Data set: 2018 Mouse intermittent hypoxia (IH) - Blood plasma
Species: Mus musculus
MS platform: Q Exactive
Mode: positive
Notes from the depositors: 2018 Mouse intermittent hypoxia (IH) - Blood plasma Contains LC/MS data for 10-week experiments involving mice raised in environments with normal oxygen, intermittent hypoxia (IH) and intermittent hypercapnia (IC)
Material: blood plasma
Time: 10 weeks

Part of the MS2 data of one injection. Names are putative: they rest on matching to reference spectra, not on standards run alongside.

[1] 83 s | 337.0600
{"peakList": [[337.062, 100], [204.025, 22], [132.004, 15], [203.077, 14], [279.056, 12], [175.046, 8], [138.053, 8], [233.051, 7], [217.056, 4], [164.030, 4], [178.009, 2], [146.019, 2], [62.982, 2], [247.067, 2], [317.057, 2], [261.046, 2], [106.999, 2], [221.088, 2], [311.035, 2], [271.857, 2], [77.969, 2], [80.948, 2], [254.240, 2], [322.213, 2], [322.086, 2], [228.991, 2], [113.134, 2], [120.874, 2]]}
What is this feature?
No confident match or formula.

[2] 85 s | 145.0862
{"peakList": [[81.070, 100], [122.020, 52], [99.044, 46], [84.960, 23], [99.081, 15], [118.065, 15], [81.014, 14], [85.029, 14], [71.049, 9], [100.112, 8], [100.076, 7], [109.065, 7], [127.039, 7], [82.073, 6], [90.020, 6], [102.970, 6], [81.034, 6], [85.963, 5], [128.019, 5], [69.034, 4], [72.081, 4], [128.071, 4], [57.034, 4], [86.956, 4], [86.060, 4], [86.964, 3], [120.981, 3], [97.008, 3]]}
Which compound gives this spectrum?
Ion C7H13O3+, likely [M+H]+ of C7H12O3; structure open.
Peak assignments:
  m/z 109.065 C7H9O+ (loss of 2 H2O)
  m/z 99.081 C6H11O+ (loss of CH2O2)
  m/z 99.044 C5H7O2+ (loss of C2H6O)
  m/z 85.029 C4H5O2+ (loss of C3H8O)
  m/z 81.070 C6H9+ (loss of CH2O2 + H2O)
  m/z 81.034 C5H5O+ (loss of C2H8O2)
  m/z 71.049 C4H7O+ (loss of C3H6O2)
  m/z 69.034 C4H5O+ (loss of C3H8O2)

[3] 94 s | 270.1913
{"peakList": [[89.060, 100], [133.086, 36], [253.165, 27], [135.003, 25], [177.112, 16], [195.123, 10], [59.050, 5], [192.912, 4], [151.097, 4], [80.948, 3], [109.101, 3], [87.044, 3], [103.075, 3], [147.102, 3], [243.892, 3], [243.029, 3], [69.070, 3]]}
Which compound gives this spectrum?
Ion C11H28NO6+, likely [M+NH4]+ of C11H24O6; structure open. Likely class: Organooxygen compounds.
Candidates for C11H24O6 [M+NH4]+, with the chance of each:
  10% CC(CO)OCCOCCOCCOCCO (in silico)
  10% CC(O)COCCOCCOCCOCCO
  7% 2,5,8,11,14-Pentaoxahexadecan-16-ol, COCCOCCOCCOCCOCCO
  73% not listed
Peak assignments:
  m/z 253.165 C11H25O6+ (loss of NH3)
  m/z 195.123 C8H19O5+ (loss of C3H9NO)
  m/z 177.112 C8H17O4+ (loss of C3H11NO2)
  m/z 151.097 C6H15O4+ (loss of C5H13NO2)
  m/z 133.086 C6H13O3+ (loss of C5H15NO3)
  m/z 89.060 C4H9O2+ (loss of C7H19NO4)
  m/z 59.050 C3H7O+

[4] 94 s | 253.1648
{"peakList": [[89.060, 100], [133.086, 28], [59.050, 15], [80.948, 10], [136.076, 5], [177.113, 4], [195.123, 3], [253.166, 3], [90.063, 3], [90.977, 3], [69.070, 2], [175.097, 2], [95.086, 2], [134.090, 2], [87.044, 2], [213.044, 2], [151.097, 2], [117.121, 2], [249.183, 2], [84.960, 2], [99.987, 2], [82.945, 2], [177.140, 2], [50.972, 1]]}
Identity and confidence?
Ion C11H25O6+, likely [M+H]+ of C11H24O6; structure open. Likely class: Organooxygen compounds.
Candidates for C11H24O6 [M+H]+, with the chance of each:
  11% CC(CO)OCCOCCOCCOCCO (in silico)
  89% not listed
Peak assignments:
  m/z 253.166 precursor
  m/z 177.113 C8H17O4+ (loss of C3H8O2)
  m/z 133.086 C6H13O3+ (loss of C5H12O3)
  m/z 89.060 C4H9O2+ (loss of C7H16O4)
  m/z 59.050 C3H7O+ (loss of C8H18O5)

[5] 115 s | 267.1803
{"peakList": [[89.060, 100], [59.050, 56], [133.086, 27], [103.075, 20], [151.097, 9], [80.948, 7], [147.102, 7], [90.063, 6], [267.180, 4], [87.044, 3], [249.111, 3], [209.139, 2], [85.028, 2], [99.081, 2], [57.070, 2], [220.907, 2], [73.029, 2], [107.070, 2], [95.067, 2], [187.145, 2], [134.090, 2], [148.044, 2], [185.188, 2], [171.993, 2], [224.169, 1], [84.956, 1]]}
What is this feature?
Ion C12H27O6+, likely [M+H]+ of C12H26O6; structure open. Likely class: Organooxygen compounds.
Candidates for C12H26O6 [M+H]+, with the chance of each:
  8% CC(O)COCCOCCOCCOCC(C)O
  5% CC(CO)OCCOCCOCCOC(C)CO
  5% OCCCOCCOCCOCCOCCCO
  4% CC(CO)OCC(C)OCCOCCOCCO (in silico)
  3% CC(O)COC(C)COCCOCCOCCO (in silico)
  75% not listed
Peak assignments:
  m/z 267.180 precursor
  m/z 151.097 C6H15O4+ (loss of C6H12O2)
  m/z 147.102 C7H15O3+ (loss of C5H12O3)
  m/z 133.086 C6H13O3+ (loss of C6H14O3)
  m/z 103.075 C5H11O2+ (loss of C7H16O4)
  m/z 89.060 C4H9O2+ (loss of C8H18O4)
  m/z 59.050 C3H7O+

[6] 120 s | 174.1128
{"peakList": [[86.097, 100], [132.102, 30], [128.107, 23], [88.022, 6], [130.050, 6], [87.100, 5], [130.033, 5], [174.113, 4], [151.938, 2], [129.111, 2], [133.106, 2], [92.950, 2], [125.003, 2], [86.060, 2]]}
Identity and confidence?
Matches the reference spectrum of N-acetyl-l-leucine. Formula C8H15NO3, ion [M+H]+, structure CC(=O)NC(CC(C)C)C(=O)O. Alternative with the same formula: N-Acetyl-D-allo-isoleucine (CCC(C)C(N=C(C)O)C(=O)O). (Organic acids and derivatives / Carboxylic acids and derivatives).
Peak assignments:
  m/z 174.113 precursor
  m/z 132.102 C6H14NO2+ (loss of C2H2O)
  m/z 128.107 C7H14NO+ (loss of CH2O2)
  m/z 86.097 C5H12N+ (loss of C3H4O3)

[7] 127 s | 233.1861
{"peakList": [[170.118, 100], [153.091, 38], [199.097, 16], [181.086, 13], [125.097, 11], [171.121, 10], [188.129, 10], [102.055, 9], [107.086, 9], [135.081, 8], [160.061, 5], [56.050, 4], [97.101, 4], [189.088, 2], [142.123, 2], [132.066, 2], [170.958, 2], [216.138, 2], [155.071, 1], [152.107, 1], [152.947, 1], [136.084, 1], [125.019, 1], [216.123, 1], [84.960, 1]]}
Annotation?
Ion formula C11H25N2O3+; adduct and structure open. Another ion of the same compound would help confirm this.
Peak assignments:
  m/z 188.129 C9H18NO3+ (loss of C2H7N)
  m/z 170.118 C9H16NO2+ (loss of C2H9NO)
  m/z 125.097 C8H13O+ (loss of C3H12N2O2)
  m/z 107.086 C8H11+ (loss of C3H14N2O3)
  m/z 102.055 C4H8NO2+ (loss of C7H17NO)
  m/z 56.050 C3H6N+ (loss of C8H19NO3)

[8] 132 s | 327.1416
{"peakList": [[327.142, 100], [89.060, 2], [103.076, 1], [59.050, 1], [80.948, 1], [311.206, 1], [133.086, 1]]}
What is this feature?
Ion C14H24NaO7+, likely [M+Na]+ of C14H24O7; structure open. Another ion of the same compound would help confirm this.
Peak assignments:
  m/z 327.142 precursor
  m/z 133.086 C6H13O3+ (loss of C8H11NaO4)
  m/z 103.076 C5H11O2+
  m/z 89.060 C4H9O2+
  m/z 59.050 C3H7O+

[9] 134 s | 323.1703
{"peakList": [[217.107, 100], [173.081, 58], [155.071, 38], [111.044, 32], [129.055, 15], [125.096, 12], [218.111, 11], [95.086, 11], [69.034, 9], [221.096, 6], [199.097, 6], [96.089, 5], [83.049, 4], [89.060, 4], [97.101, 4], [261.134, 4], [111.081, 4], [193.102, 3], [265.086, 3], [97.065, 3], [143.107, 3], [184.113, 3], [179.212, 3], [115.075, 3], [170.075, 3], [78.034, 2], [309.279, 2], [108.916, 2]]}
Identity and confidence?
Ion formula C14H27O8+; adduct and structure open. Likely class: Fatty Acyls.
Peak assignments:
  m/z 217.107 C10H17O5+ (loss of C4H10O3)
  m/z 173.081 C8H13O4+ (loss of C6H14O4)
  m/z 155.071 C8H11O3+ (loss of C6H16O5)
  m/z 129.055 C6H9O3+ (loss of C8H18O5)
  m/z 125.096 C8H13O+ (loss of C6H14O7)
  m/z 111.044 C6H7O2+
  m/z 95.086 C7H11+
  m/z 89.060 C4H9O2+
  m/z 83.049 C5H7O+
  m/z 69.034 C4H5O+

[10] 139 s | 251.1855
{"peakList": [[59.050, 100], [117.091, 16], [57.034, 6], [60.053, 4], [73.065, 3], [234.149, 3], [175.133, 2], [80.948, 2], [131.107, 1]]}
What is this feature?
Ion formula C12H27O5+; adduct and structure open. Likely class: Organooxygen compounds.
Peak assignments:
  m/z 117.091 C6H13O2+ (loss of C6H14O3)
  m/z 59.050 C3H7O+ (loss of C9H20O4)
  m/z 57.034 C3H5O+ (loss of C9H22O4)

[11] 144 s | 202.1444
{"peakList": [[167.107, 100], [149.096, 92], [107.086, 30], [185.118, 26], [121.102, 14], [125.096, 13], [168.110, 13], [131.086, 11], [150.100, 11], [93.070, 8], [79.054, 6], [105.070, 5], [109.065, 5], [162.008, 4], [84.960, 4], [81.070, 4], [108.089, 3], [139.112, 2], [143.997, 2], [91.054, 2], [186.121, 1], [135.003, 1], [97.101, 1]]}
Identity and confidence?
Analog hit: a known compound | CC(C)(O)C1CC=C(CCO)C(O)C1 | [M+NH4]+ | delta -16.0313 | -CH4. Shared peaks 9, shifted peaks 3. Formula C10H16O3, [M+NH4]+. Treat the relationship as a lead only.
Peak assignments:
  m/z 167.107 C10H15O2+ (loss of H2O + NH3)
  m/z 149.096 C10H13O+ (loss of 2 H2O + NH3)
  m/z 131.086 C10H11+ (loss of H9NO3)
  m/z 125.096 C8H13O+ (loss of C2H7NO2)
  m/z 121.102 C9H13+ (loss of CH7NO3)
  m/z 109.065 C7H9O+ (loss of C3H11NO2)
  m/z 107.086 C8H11+ (loss of C2H9NO3)
  m/z 105.070 C8H9+ (loss of C2H11NO3)
  m/z 93.070 C7H9+ (loss of C3H11NO3)
  m/z 91.054 C7H7+ (loss of C3H13NO3)
  m/z 81.070 C6H9+ (loss of C4H11NO3)
  m/z 79.054 C6H7+ (loss of C4H13NO3)

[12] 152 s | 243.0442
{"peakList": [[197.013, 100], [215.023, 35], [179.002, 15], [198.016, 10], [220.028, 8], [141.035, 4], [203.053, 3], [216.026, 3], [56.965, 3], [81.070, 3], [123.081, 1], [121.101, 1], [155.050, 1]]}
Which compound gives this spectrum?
Unassigned.

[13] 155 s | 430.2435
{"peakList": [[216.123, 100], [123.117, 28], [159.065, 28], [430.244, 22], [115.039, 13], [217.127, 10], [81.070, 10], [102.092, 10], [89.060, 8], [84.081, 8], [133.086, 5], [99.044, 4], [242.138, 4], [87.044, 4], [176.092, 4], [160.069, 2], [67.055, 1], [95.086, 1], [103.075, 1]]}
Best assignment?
Ion formula C21H36NO8+; adduct and structure open. Likely class: Carboxylic acids and derivatives.
Peak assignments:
  m/z 430.244 precursor
  m/z 242.138 C12H20NO4+ (loss of C9H16O4)
  m/z 216.123 C10H18NO4+
  m/z 159.065 C7H11O4+
  m/z 133.086 C6H13O3+
  m/z 123.117 C9H15+
  m/z 115.039 C5H7O3+
  m/z 102.092 C5H12NO+
  m/z 99.044 C5H7O2+
  m/z 89.060 C4H9O2+
  m/z 84.081 C5H10N+
  m/z 81.070 C6H9+

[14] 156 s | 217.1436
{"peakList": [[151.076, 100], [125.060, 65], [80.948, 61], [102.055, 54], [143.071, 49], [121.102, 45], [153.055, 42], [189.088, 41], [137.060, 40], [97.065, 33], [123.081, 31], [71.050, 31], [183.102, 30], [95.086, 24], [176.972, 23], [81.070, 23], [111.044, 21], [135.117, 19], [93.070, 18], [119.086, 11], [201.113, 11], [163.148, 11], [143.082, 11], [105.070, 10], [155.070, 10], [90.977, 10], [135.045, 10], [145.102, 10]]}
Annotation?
Ion C11H21O4+, likely [M+H]+ of C11H20O4; structure open.
Peak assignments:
  m/z 201.113 C10H17O4+ (loss of CH4)
  m/z 183.102 C10H15O3+ (loss of CH6O)
  m/z 155.070 C8H11O3+ (loss of C3H10O)
  m/z 151.076 C9H11O2+ (loss of C2H10O2)
  m/z 145.102 C11H13+ (loss of H8O4)
  m/z 143.071 C7H11O3+ (loss of C4H10O)
  m/z 137.060 C8H9O2+ (loss of C3H12O2)
  m/z 135.117 C10H15+ (loss of CH6O4)
  m/z 123.081 C8H11O+ (loss of C3H10O3)
  m/z 121.102 C9H13+ (loss of C2H8O4)
  m/z 119.086 C9H11+ (loss of C2H10O4)
  m/z 111.044 C6H7O2+ (loss of C5H14O2)
  m/z 105.070 C8H9+ (loss of C3H12O4)
  m/z 97.065 C6H9O+ (loss of C5H12O3)
  m/z 95.086 C7H11+ (loss of C4H10O4)
  m/z 93.070 C7H9+ (loss of C4H12O4)
  m/z 81.070 C6H9+ (loss of C5H12O4)
  m/z 71.050 C4H7O+ (loss of C7H14O3)

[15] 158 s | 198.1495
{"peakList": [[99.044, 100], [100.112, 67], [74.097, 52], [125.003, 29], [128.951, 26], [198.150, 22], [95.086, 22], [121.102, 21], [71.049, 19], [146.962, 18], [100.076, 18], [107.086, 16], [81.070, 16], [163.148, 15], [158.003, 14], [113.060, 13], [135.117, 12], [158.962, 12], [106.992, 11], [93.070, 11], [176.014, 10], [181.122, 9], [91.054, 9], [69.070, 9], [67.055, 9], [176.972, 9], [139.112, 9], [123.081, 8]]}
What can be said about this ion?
Ion formula C11H20NO2+; adduct and structure open.
Peak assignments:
  m/z 198.150 precursor
  m/z 181.122 C11H17O2+ (loss of NH3)
  m/z 139.112 C9H15O+ (loss of C2H5NO)
  m/z 135.117 C10H15+ (loss of CH5NO2)
  m/z 123.081 C8H11O+ (loss of C3H9NO)
  m/z 121.102 C9H13+ (loss of C2H7NO2)
  m/z 113.060 C6H9O2+ (loss of C5H11N)
  m/z 107.086 C8H11+ (loss of C3H9NO2)
  m/z 100.112 C6H14N+ (loss of C5H6O2)
  m/z 100.076 C5H10NO+ (loss of C6H10O)
  m/z 99.044 C5H7O2+ (loss of C6H13N)
  m/z 95.086 C7H11+ (loss of C4H9NO2)
  m/z 93.070 C7H9+ (loss of C4H11NO2)
  m/z 91.054 C7H7+ (loss of C4H13NO2)
  m/z 81.070 C6H9+ (loss of C5H11NO2)
  m/z 74.097 C4H12N+ (loss of C7H8O2)
  m/z 71.049 C4H7O+ (loss of C7H13NO)
  m/z 69.070 C5H9+ (loss of C6H11NO2)
  m/z 67.055 C5H7+ (loss of C6H13NO2)

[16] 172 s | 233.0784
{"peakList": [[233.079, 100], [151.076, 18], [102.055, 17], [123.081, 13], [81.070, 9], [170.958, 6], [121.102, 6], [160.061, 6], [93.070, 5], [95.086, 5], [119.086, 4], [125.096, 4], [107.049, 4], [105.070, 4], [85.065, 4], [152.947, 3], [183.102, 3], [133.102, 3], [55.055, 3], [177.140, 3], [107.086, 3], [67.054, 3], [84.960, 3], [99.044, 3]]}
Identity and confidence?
Ion C11H14NaO4+, likely [M+Na]+ of C11H14O4; structure open.
Candidates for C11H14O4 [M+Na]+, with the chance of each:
  17% COc1ccc(CCC(=O)O)cc1OC
  83% not listed
Peak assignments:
  m/z 233.079 precursor
  m/z 151.076 C9H11O2+ (loss of C2H3NaO2)
  m/z 125.096 C8H13O+ (loss of C3HNaO3)
  m/z 123.081 C8H11O+ (loss of C3H3NaO3)
  m/z 121.102 C9H13+ (loss of C2HNaO4)
  m/z 119.086 C9H11+ (loss of C2H3NaO4)
  m/z 107.086 C8H11+ (loss of C3H3NaO4)
  m/z 107.049 C7H7O+ (loss of C4H7NaO3)
  m/z 105.070 C8H9+ (loss of C3H5NaO4)
  m/z 99.044 C5H7O2+ (loss of C6H7NaO2)
  m/z 95.086 C7H11+ (loss of C4H3NaO4)
  m/z 93.070 C7H9+ (loss of C4H5NaO4)
  m/z 85.065 C5H9O+ (loss of C6H5NaO3)
  m/z 81.070 C6H9+ (loss of C5H5NaO4)
  m/z 67.054 C5H7+ (loss of C6H7NaO4)
  m/z 55.055 C4H7+ (loss of C7H7NaO4)

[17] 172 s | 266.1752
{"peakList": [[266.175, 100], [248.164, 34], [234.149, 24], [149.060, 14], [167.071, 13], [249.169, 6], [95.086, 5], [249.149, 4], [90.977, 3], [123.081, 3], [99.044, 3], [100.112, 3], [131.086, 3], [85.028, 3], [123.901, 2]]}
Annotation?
Ion formula C15H24NO3+; adduct and structure open.
Peak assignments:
  m/z 266.175 precursor
  m/z 249.149 C15H21O3+ (loss of NH3)
  m/z 248.164 C15H22NO2+ (loss of H2O)
  m/z 234.149 C14H20NO2+ (loss of CH4O)
  m/z 167.071 C9H11O3+ (loss of C6H13N)
  m/z 149.060 C9H9O2+ (loss of C6H15NO)
  m/z 131.086 C10H11+ (loss of C5H13NO3)
  m/z 123.081 C8H11O+ (loss of C7H13NO2)
  m/z 100.112 C6H14N+ (loss of C9H10O3)
  m/z 99.044 C5H7O2+ (loss of C10H17NO)
  m/z 95.086 C7H11+ (loss of C8H13NO3)
  m/z 85.028 C4H5O2+ (loss of C11H19NO)

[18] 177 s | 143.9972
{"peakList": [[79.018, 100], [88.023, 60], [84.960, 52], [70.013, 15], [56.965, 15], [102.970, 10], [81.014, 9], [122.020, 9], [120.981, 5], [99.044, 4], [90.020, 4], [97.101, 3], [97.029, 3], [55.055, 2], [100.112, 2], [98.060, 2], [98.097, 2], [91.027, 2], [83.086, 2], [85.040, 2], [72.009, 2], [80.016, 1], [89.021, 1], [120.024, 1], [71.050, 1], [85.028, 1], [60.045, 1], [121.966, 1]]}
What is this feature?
No confident match or formula.

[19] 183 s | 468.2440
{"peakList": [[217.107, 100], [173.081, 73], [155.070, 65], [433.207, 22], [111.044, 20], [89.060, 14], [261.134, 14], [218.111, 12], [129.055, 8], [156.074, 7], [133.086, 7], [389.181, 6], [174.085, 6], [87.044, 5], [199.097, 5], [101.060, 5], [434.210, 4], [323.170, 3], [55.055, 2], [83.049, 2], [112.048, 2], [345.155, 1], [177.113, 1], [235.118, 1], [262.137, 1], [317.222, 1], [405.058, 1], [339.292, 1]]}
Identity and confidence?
Ion C20H38NO11+, likely [M+NH4]+ of C20H34O11; structure open. Likely class: Carboxylic acids and derivatives.
Candidates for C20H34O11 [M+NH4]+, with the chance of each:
  7% O=C(O)CCCCC(=O)OCCOCCOCCOCCOC(=O)CCCCC(=O)O
  5% O=C(CCCCC(=O)OCCOCCOC(=O)CCCCC(=O)OCCO)OCCO (in silico)
  88% not listed
Peak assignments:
  m/z 433.207 C20H33O10+ (loss of H2O + NH3)
  m/z 389.181 C18H29O9+ (loss of C2H9NO2)
  m/z 261.134 C12H21O6+
  m/z 217.107 C10H17O5+
  m/z 199.097 C10H15O4+
  m/z 173.081 C8H13O4+
  m/z 155.070 C8H11O3+
  m/z 133.086 C6H13O3+
  m/z 129.055 C6H9O3+
  m/z 111.044 C6H7O2+
  m/z 101.060 C5H9O2+
  m/z 89.060 C4H9O2+
  m/z 87.044 C4H7O2+

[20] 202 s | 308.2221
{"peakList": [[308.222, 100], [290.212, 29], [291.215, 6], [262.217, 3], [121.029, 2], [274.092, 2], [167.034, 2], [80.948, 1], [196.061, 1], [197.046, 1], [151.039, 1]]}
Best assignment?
Ion C18H30NO3+, likely [M+H]+ of C18H29NO3; structure open.
Candidates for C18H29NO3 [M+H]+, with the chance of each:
  6% 1-hydroxy-12-(5-hydroxy-6-methylpyridin-2-yl)dodecan-6-one, Cc1nc(CCCCCCC(=O)CCCCCO)ccc1O
  4% 12-(4-hydroxyanilino)dodecanoic acid, O=C(O)CCCCCCCCCCCNc1ccc(O)cc1
  3% O=C(O)CC1(CN2CC3(CCCCC3)CC2=O)CCCCC1
  87% not listed
Peak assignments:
  m/z 308.222 precursor
  m/z 290.212 C18H28NO2+ (loss of H2O)
  m/z 262.217 C17H28NO+ (loss of CH2O2)
  m/z 121.029 C7H5O2+ (loss of C11H25NO)

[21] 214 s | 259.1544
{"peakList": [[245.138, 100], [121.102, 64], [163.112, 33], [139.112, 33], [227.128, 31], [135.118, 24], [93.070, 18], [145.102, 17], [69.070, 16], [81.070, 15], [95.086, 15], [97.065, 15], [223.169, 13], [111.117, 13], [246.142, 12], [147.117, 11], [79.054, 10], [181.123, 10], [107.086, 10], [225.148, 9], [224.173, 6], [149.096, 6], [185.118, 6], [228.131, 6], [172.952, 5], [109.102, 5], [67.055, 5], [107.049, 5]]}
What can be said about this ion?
Ion C13H23O5+, likely [M+H]+ of C13H22O5; structure open.
Peak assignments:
  m/z 245.138 C12H21O5+ (loss of CH2)
  m/z 227.128 C12H19O4+ (loss of CH4O)
  m/z 185.118 C10H17O3+ (loss of C3H6O2)
  m/z 181.123 C11H17O2+ (loss of C2H6O3)
  m/z 163.112 C11H15O+ (loss of C2H8O4)
  m/z 149.096 C10H13O+ (loss of C3H10O4)
  m/z 147.117 C11H15+ (loss of C2H8O5)
  m/z 145.102 C11H13+ (loss of C2H10O5)
  m/z 139.112 C9H15O+ (loss of C4H8O4)
  m/z 135.118 C10H15+ (loss of C3H8O5)
  m/z 121.102 C9H13+ (loss of C4H10O5)
  m/z 111.117 C8H15+ (loss of C5H8O5)
  m/z 109.102 C8H13+ (loss of C5H10O5)
  m/z 107.086 C8H11+ (loss of C5H12O5)
  m/z 107.049 C7H7O+ (loss of C6H16O4)
  m/z 97.065 C6H9O+ (loss of C7H14O4)
  m/z 95.086 C7H11+ (loss of C6H12O5)
  m/z 93.070 C7H9+ (loss of C6H14O5)
  m/z 81.070 C6H9+ (loss of C7H14O5)
  m/z 79.054 C6H7+ (loss of C7H16O5)
  m/z 69.070 C5H9+ (loss of C8H14O5)
  m/z 67.055 C5H7+ (loss of C8H16O5)

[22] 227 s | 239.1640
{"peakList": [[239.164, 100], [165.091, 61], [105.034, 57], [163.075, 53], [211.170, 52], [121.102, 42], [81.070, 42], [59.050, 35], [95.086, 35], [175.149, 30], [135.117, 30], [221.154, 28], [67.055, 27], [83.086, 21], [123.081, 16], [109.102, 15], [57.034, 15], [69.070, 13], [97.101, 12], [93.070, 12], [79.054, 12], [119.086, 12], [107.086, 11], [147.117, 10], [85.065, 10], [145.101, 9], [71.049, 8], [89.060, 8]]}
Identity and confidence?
Ion formula C14H23O3+; adduct and structure open.
Peak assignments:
  m/z 239.164 precursor
  m/z 221.154 C14H21O2+ (loss of H2O)
  m/z 211.170 C13H23O2+ (loss of CO)
  m/z 175.149 C13H19+ (loss of CH2O2 + H2O)
  m/z 165.091 C10H13O2+ (loss of C4H10O)
  m/z 147.117 C11H15+ (loss of C3H8O3)
  m/z 145.101 C11H13+ (loss of C3H10O3)
  m/z 135.117 C10H15+ (loss of C4H8O3)
  m/z 123.081 C8H11O+ (loss of C6H12O2)
  m/z 121.102 C9H13+ (loss of C5H10O3)
  m/z 119.086 C9H11+ (loss of C5H12O3)
  m/z 109.102 C8H13+ (loss of C6H10O3)
  m/z 107.086 C8H11+ (loss of C6H12O3)
  m/z 105.034 C7H5O+ (loss of C7H18O2)
  m/z 97.101 C7H13+ (loss of C7H10O3)
  m/z 95.086 C7H11+ (loss of C7H12O3)
  m/z 93.070 C7H9+ (loss of C7H14O3)
  m/z 85.065 C5H9O+ (loss of C9H14O2)
  m/z 83.086 C6H11+ (loss of C8H12O3)
  m/z 81.070 C6H9+ (loss of C8H14O3)
  m/z 79.054 C6H7+ (loss of C8H16O3)
  m/z 71.049 C4H7O+ (loss of C10H16O2)
  m/z 69.070 C5H9+ (loss of C9H14O3)
  m/z 67.055 C5H7+ (loss of C9H16O3)
  m/z 59.050 C3H7O+ (loss of C11H16O2)
  m/z 57.034 C3H5O+ (loss of C11H18O2)
